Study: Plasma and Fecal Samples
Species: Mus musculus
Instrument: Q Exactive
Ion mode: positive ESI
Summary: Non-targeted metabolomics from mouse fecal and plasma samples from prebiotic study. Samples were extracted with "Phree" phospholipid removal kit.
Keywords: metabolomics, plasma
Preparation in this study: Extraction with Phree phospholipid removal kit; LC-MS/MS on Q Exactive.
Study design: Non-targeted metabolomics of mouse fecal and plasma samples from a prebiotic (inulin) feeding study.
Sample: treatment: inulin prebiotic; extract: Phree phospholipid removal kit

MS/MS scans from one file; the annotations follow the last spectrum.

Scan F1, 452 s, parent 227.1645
79.0549 309 C6H7+
81.0706 999 C6H9+
83.0862 236 C6H11+
93.0705 756 C7H9+
95.0861 412 C7H11+
97.0653 226 C6H9O+
107.0860 451 C8H11+
111.0445 269 C6H7O2+
121.1015 282 C9H13+
133.1014 296 C10H13+ loss of C3H10O3
135.1170 586 C10H15+ loss of C3H8O3
149.1327 773 C11H17+ loss of C2H6O3
153.1275 532 C10H17O+ loss of C3H6O2
159.1170 478 C12H15+ loss of CH8O3
163.1119 290 C11H15O+ loss of C2H8O2
167.0704 225
181.1224 299 C11H17O2+ loss of C2H6O
195.1382 290 C12H19O2+ loss of CH4O
Scan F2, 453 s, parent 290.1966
83.0497 33 C5H7O+
109.1016 81 C8H13+
111.0445 216 C6H7O2+
111.0808 43 C7H11O+
115.0393 29
121.1015 38 C9H13+
135.1170 70 C10H15+
145.1013 50 C11H13+
147.1170 38 C11H15+
149.0962 29 C10H13O+
153.1275 178 C10H17O+
163.1118 309 C11H15O+
173.0963 71 C12H13O+
181.1224 418 C11H17O2+
191.1068 532 C12H15O2+ loss of C2H13NO3
209.1173 290 C12H17O3+ loss of C2H11NO2
227.1279 999 C12H19O4+ loss of C2H9NO
241.1435 473
Scan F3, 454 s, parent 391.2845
95.0862 133 C7H11+
107.0861 169 C8H11+
119.0859 103 C9H11+
121.1016 152 C9H13+
145.1014 110 C11H13+
147.1171 167 C11H15+
149.0236 186
159.1171 112 C12H15+
161.1328 127 C12H17+
201.1640 139 C15H21+
213.1640 107 C16H21+
215.1797 569 C16H23+
309.2579 310 C23H33+ loss of CH6O4
319.2423 99 C24H31+ loss of H8O4
327.2685 999 C23H35O+ loss of CH2O2 + H2O
337.2530 225 C24H33O+ loss of 3 H2O
355.2635 551 C24H35O2+ loss of 2 H2O
373.2743 474 C24H37O3+ loss of H2O
Scan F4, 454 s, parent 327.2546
81.0706 602 C6H9+
83.0862 297 C6H11+
93.0705 518 C7H9+
95.0861 561 C7H11+
107.0860 424 C8H11+
109.1017 584 C8H13+
111.0809 299 C7H11O+
113.0966 321 C7H13O+
121.1015 393 C9H13+
125.0965 296 C8H13O+
133.1014 386 C10H13+
135.1170 367 C10H15+
147.1170 351 C11H15+
149.1327 420 C11H17+
165.1277 408 C11H17O+
277.2164 999 C18H29O2+ loss of CH6O2
291.1959 403
309.2057 351
Scan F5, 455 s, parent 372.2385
97.1017 199 C7H13+
107.0860 110 C8H11+
125.0964 305 C8H13O+
128.1072 787 C7H14NO+
142.1228 155 C8H16NO+
153.0911 154 C9H13O2+
170.1176 349 C9H16NO2+
188.1283 999 C9H18NO3+
203.1280 108 C10H19O4+
224.1282 280 C12H18NO3+
274.1649 158 C13H24NO5+ loss of C6H10O
276.1959 188 C17H26NO2+ loss of C2H8O4
294.2065 523 C17H28NO3+ loss of C2H6O3
308.2221 183 C18H30NO3+ loss of CH2O2 + H2O
322.2014 504 C18H28NO4+ loss of CH6O2
340.2120 454 C18H30NO5+ loss of CH4O
354.2274 499 C19H32NO5+ loss of H2O
372.2387 104 C19H34NO6+ (precursor)
Scan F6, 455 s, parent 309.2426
79.0549 265 C6H7+
81.0705 419 C6H9+
93.0704 431 C7H9+
95.0861 306 C7H11+
97.1017 297 C7H13+
99.0809 598 C6H11O+
107.0860 419 C8H11+
109.1016 283 C8H13+
119.0859 204 C9H11+
121.1015 275 C9H13+
125.0963 364 C8H13O+
135.1170 317 C10H15+
147.1169 223 C11H15+
151.1119 387 C10H15O+
161.1326 223 C12H17+
163.1118 232 C11H15O+
277.2162 999 C18H29O2+ loss of CH4O
291.1954 350
Scan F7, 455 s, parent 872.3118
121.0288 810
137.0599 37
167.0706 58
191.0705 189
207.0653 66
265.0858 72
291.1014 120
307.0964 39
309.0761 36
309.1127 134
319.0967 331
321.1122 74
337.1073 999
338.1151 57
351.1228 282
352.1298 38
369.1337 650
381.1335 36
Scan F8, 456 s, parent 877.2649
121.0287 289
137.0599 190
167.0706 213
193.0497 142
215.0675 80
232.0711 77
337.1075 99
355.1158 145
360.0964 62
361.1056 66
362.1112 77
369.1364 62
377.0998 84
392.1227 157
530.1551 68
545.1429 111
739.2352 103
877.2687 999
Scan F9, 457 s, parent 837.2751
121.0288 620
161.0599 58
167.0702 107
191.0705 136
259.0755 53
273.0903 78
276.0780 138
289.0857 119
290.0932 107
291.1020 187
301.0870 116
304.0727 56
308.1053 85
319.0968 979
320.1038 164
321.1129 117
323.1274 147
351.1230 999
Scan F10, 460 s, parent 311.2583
81.0705 999 C6H9+
93.0704 338 C7H9+
95.0861 926 C7H11+
107.0860 330 C8H11+
109.1016 551 C8H13+
113.0965 314 C7H13O+
121.1015 426 C9H13+
123.1171 344 C9H15+
133.1014 300 C10H13+
135.1170 271 C10H15+
139.1119 300 C9H15O+
147.1169 239 C11H15+
149.1326 232 C11H17+
243.2109 254 C18H27+ loss of CH8O3
261.2214 412 C18H29O+ loss of CH6O2
275.2006 224
279.2319 922 C18H31O2+ loss of CH4O
293.2110 301
Scan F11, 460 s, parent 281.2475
81.0706 886 C6H9+
83.0862 999 C6H11+
93.0705 401 C7H9+
95.0861 866 C7H11+
97.1018 991 C7H13+
107.0860 400 C8H11+
109.1017 580 C8H13+
111.1173 428 C8H15+
119.0858 352 C9H11+
121.1015 532 C9H13+
133.1014 486 C10H13+
135.1171 360 C10H15+
147.1170 402 C11H15+
149.1328 322 C11H17+
161.1327 354
245.2265 504 C18H29+ loss of 2 H2O
263.2370 436 C18H31O+ loss of H2O
281.2475 354 C18H33O2+ (precursor)
Scan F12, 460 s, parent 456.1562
81.0704 20
93.0705 14
95.0862 19
107.0862 15
109.1017 16
160.1334 119
206.0838 39
235.0869 26
263.0817 999 C16H11N2O2+
281.0923 472 C16H13N2O3+
309.0872 699 C17H13N2O4+
352.2574 14
392.1431 15
410.1504 66 C25H20N3O3+ loss of CH2O2
410.8387 28
411.3418 26
438.1448 28
456.1562 416 C26H22N3O5+ (precursor)

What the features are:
F1 (227.1645): Ion formula C13H23O3+; adduct and structure open.
F2 (290.1966): Level 3: related to the [M+NH4]+ ion of 4-Oxododecanedioic acid, O=C(O)CCCCCCCC(=O)CCC(=O)O, with +C2H4 (+28.0313 Da). That gives C14H24O5 ([M+NH4]+). The scaffold is a hypothesis.
F3 (391.2845): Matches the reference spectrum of 12-Ketolithocholic acid. Formula C24H38O4, ion [M+H]+, structure CC(CCC(=O)O)C1CCC2C3CCC4CC(O)CCC4(C)C3CC(=O)C12C.
F4 (327.2546): Ion C19H35O4+, likely [M+H]+ of C19H34O4; structure open.
F5 (372.2385): Ion C19H34NO6+, likely [M+H]+ of C19H33NO6; structure open. Estimated probability 0.95.
F6 (309.2426): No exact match. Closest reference: FA 18:3;O ([M+H]+ 295.2268), shifted by +14.0157 (+CH2). Formula C19H32O3, [M+H]+. The scaffold is a hypothesis.
F7 (872.3118): No confident match or formula.
F8 (877.2649): Unassigned.
F9 (837.2751): Unknown.
F10 (311.2583): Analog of FA 18:2;O; mass difference +14.0157, +CH2. Formula C19H34O3, [M+H]+. The formula is firmer than the structure.
F11 (281.2475): Ion formula C18H33O2+; adduct and structure open. Estimated probability 1.00.
F12 (456.1562): Ion C26H22N3O5+, likely [M+H]+ of C26H21N3O5; structure open. Estimated probability 0.96.
Structure candidates for C26H21N3O5 [M+H]+, most likely first: O=C(NC(Cc1ccccc1)C(=O)O)c1cc2c([nH]c3ccccc32)c(-c2ccc(CO)o2)n1 (in silico) (20%); not listed (80%)
